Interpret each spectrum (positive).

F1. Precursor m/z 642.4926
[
mz[211.0587]=100 "C10H11O5+"
mz[213.0760]=46 "C10H13O5+"
mz[264.2699]=30 "C18H34N+"
mz[313.1996]=20 "C17H29O5+"
mz[193.0533]=15
mz[391.2773]=15
mz[362.3050]=15 "C23H40NO2+"
mz[251.1971]=13
mz[640.4373]=13
mz[51.0307]=13
mz[251.1624]=11 "C15H23O3+"
mz[363.1801]=11
mz[194.0849]=11
mz[628.6004]=11
mz[133.0838]=11
mz[640.8979]=11
mz[252.2656]=11
mz[282.2806]=10 "C18H36NO+"
mz[476.3837]=10
mz[167.0765]=10
mz[474.3164]=10
mz[475.3033]=10
mz[165.0600]=10
mz[231.0859]=10 "C10H15O6+"
mz[121.0739]=9
mz[254.1324]=9
mz[212.0637]=9
mz[475.3474]=9
mz[194.0489]=9
mz[324.1806]=9 "C17H26NO5+"
mz[585.9089]=9
mz[253.0688]=9 "C12H13O6+"
mz[383.2271]=9
mz[587.4249]=9
mz[249.1314]=9 "C11H21O6+"
mz[588.5294]=9
]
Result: Level 3: HexCer 18:1;O2/12:1 | C36H67NO8 | [M+H]+. RT 11.2 min.

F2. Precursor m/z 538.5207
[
mz[264.2676]=100 "C18H34N+"
mz[282.2801]=30 "C18H36NO+"
mz[265.2698]=25
mz[299.3051]=14
mz[169.0472]=11
mz[283.2764]=10
mz[284.2977]=10
mz[254.2433]=9
mz[300.3035]=8
mz[217.1236]=7
mz[262.2545]=7 "C18H32N+"
mz[339.1449]=7
mz[281.2954]=7
mz[477.2648]=7
mz[520.5453]=7
mz[110.0880]=7
mz[381.8055]=6
mz[96.0833]=6
mz[254.9887]=6
mz[184.2001]=6
mz[195.1720]=6
mz[248.2505]=6
mz[237.2471]=6
mz[141.0748]=6
mz[536.6091]=6
mz[336.8681]=5
mz[192.1402]=5
mz[362.3652]=5
mz[400.9544]=5
mz[145.1534]=5
mz[457.3359]=5
mz[48.9549]=5
mz[492.4839]=5
mz[107.0702]=5 "C4H11O3+"
mz[169.9144]=5
mz[209.1146]=5
]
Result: Head-group and chain ions give ceramide: Cer 18:1;O2/16:0, C34H67NO3, [M+H]+. Double-bond positions are not determined. RT 11.4 min.

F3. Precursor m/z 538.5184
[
mz[264.2690]=100 "C18H34N+"
mz[265.2702]=26
mz[282.2788]=25 "C18H36NO+"
mz[256.2552]=16
mz[299.3038]=13
mz[311.3050]=13
mz[208.2039]=12
mz[310.3118]=12 "C20H40NO+"
mz[426.8000]=11
mz[538.5208]=11 "precursor"
mz[154.1620]=10
mz[265.2179]=10 "C17H29O2+"
mz[284.2956]=10 "C18H38NO+"
mz[123.0811]=10 "C8H11O+"
mz[438.3804]=10
mz[504.4389]=10
mz[255.2740]=9
mz[262.2544]=9 "C18H32N+"
mz[283.2611]=9 "C18H35O2+"
mz[521.5199]=9
mz[121.0627]=9
mz[497.2632]=9
mz[318.7941]=9
mz[309.7762]=8
mz[536.5160]=8
mz[536.4441]=8
mz[95.0829]=8
mz[253.2613]=8
mz[286.1830]=8
mz[425.4008]=8 "C27H53O3+"
mz[493.3435]=8
mz[237.2191]=8
mz[252.2720]=8
mz[259.7879]=7
mz[261.2509]=7
mz[184.8857]=7
]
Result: Head-group and chain ions give ceramide: Cer 18:1;O2/16:0, C34H67NO3, [M+H]+. RT 12.0 min.

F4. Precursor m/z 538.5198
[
mz[264.2688]=100 "C18H34N+"
mz[282.2777]=31 "C18H36NO+"
mz[265.2772]=25
mz[283.2817]=17
mz[311.3006]=14
mz[327.3517]=12
mz[110.1038]=11
mz[227.1278]=11
mz[437.2955]=11
mz[260.1697]=10
mz[345.1677]=10
mz[198.8577]=10
mz[427.7910]=9
mz[257.2633]=9
mz[281.2582]=9
mz[489.7965]=9
mz[302.3003]=9
mz[94.0675]=9
mz[274.1791]=9
mz[283.2553]=9
mz[536.6089]=9
mz[284.3102]=9
mz[256.2600]=9
mz[300.3024]=9
mz[480.3487]=9
mz[239.1308]=8
mz[262.2580]=8
mz[536.5307]=8
mz[316.1170]=8
mz[444.3865]=8
mz[270.1585]=8
mz[283.3189]=8
mz[381.8118]=8
mz[229.1304]=8
mz[265.2442]=8
mz[299.3033]=7
]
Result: Cer 18:1;O2/16:0, C34H67NO3, [M+H]+; ceramide by its class-specific fragments. RT 12.0 min.

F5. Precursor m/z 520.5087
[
mz[264.2693]=100 "C18H34N+"
mz[265.2679]=23
mz[282.2792]=23 "C18H36NO+"
mz[95.0863]=17 "C7H11+"
mz[123.0393]=15
mz[124.1133]=14 "C8H14N+"
mz[304.2942]=13
mz[252.9675]=13
mz[81.0701]=12 "C6H9+"
mz[502.4726]=12
mz[121.1022]=11 "C9H13+"
mz[233.2287]=11
mz[503.4961]=11
mz[144.0633]=10
mz[252.2755]=10
mz[286.1868]=10
mz[490.5005]=10 "C33H64NO+ loss of CH2O"
mz[517.4565]=10
mz[394.1450]=9
mz[222.9826]=9
mz[517.3204]=9
mz[434.3199]=9
mz[437.5286]=9
mz[160.9662]=8
mz[371.4407]=8
mz[517.3616]=8
mz[518.3583]=8
mz[260.1696]=8
mz[518.4563]=8
mz[440.9568]=8
mz[89.0427]=8
mz[478.3943]=7
]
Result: Fragments are those of a ceramide. Mass fits Cer 18:1;O2/16:0, C34H67NO3, as [M+H-H2O]+. RT 12.5 min.

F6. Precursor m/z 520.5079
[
mz[264.2687]=100 "C18H34N+"
mz[265.2689]=27
mz[282.2790]=24 "C18H36NO+"
mz[252.2692]=16 "C17H34N+"
mz[502.4909]=7
mz[517.3293]=5
mz[517.2705]=4
mz[195.0939]=4
mz[457.9475]=4
mz[503.5197]=4
mz[459.4034]=4
mz[93.0713]=3
mz[363.3339]=3
mz[490.4853]=3
mz[398.3746]=3
mz[256.2564]=3
mz[462.1728]=3
mz[112.8434]=3
mz[244.7328]=3
mz[283.2798]=3
mz[433.3754]=3
mz[253.2961]=3
mz[381.3103]=3
mz[211.1081]=3
mz[264.7519]=3
mz[408.1424]=3
mz[219.0166]=3
mz[230.1573]=3
mz[283.3553]=3
mz[407.1551]=3
mz[518.5055]=3
mz[518.3287]=2
mz[192.1867]=2
mz[257.2725]=2
mz[445.2663]=2
]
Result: Head-group and chain ions give ceramide: Cer 18:1;O2/16:0, C34H67NO3, [M+H-H2O]+. Double-bond positions are not determined. RT 12.6 min.

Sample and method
Organism listed for the study: Homo sapiens
Instrument: maXis
Preparation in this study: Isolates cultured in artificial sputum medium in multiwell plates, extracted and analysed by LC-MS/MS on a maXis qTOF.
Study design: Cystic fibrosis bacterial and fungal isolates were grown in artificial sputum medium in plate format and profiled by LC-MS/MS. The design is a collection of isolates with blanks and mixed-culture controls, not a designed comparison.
Material: culture
Medium: artificial sputum medium
Dataset: CF Strains ASM Media
Tags: Cystic Fibrosis, isolates, pathogen
Accession: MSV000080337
